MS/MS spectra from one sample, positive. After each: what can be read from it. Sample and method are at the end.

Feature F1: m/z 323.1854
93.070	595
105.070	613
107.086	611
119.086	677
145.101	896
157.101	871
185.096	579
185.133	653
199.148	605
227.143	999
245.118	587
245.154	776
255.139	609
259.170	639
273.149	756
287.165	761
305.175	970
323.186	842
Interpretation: Peaks explained: 305.175 C18H25O4+, 227.143 C16H19O+, 157.101 C12H13+, 145.101 C11H13+. Composition C18H27O5+; not identified further. Estimated probability 1.00. Observed at 477 s.

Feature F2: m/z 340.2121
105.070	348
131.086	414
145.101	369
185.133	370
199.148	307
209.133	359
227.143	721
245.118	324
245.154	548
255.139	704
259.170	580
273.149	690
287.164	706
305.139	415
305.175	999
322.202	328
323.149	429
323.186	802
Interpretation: Fragments: 323.186 C18H27O5+, 305.175 C18H25O4+, 287.164 C18H23O3+, 273.149 C17H21O3+, 255.139 C17H19O2+, 227.143 C16H19O+. Composition C18H30NO5+; not identified further. Estimated probability 1.00. Observed at 478 s.

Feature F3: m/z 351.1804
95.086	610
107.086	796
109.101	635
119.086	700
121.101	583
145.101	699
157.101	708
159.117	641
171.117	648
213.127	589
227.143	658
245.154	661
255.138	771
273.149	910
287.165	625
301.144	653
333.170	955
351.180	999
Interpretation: Composition C19H27O6+; not identified further. Estimated probability 1.00. Observed at 477 s.

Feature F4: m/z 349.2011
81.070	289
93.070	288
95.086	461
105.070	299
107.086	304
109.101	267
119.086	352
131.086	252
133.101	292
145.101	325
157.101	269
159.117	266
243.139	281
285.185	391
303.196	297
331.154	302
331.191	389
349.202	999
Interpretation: Peaks explained: 331.191 C20H27O4+, 285.185 C19H25O2+, 145.101 C11H13+, 119.086 C9H11+, 107.086 C8H11+, 95.086 C7H11+. Composition C20H29O5+; not identified further. Estimated probability 1.00. Observed at 480 s.

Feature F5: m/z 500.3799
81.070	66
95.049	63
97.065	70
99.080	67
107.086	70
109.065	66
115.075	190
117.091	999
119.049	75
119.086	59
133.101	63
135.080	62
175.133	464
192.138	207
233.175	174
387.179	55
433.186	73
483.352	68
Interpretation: Peaks explained: 192.138 C12H18NO+, 175.133 C9H19O3+, 117.091 C6H13O2+, 115.075 C6H11O2+. Composition C24H54NO9+; not identified further. Likely class: Organooxygen compounds. Estimated probability 1.00. Observed at 479 s.

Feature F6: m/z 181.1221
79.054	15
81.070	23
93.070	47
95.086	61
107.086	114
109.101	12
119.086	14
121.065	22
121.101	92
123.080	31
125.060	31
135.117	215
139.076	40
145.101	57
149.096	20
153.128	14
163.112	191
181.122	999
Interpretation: The precursor loses H2O (water) to 163.112, CH2O2 (formic acid (or H2O + CO)) to 135.117, C3H6O2 (methyl acetate or propionic acid) to 107.086. [M+H]+ of Dihydroactinidiolide (C11H16O2); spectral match. CC1(C)CCCC2(C)OC(=O)C=C12. Observed at 479 s.

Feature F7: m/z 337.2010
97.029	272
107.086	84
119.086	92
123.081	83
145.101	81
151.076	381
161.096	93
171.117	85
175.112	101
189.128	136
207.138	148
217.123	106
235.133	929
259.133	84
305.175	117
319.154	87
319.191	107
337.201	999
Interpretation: Assigned ions: 235.133 C14H19O3+, 151.076 C9H11O2+, 97.029 C5H5O2+. Composition C19H29O5+; not identified further. Estimated probability 0.99. Observed at 480 s.

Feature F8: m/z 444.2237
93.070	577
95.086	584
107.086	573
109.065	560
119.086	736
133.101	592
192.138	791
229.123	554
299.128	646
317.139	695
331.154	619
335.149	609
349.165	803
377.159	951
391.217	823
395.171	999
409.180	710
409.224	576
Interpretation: Fragment formulas: 395.171 C20H27O8+, 377.159 C20H25O7+. Composition C21H34NO9+; not identified further. Estimated probability 0.98. Observed at 480 s.

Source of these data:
Source given for the study: environmental samples
Instrument: Q Exactive
Study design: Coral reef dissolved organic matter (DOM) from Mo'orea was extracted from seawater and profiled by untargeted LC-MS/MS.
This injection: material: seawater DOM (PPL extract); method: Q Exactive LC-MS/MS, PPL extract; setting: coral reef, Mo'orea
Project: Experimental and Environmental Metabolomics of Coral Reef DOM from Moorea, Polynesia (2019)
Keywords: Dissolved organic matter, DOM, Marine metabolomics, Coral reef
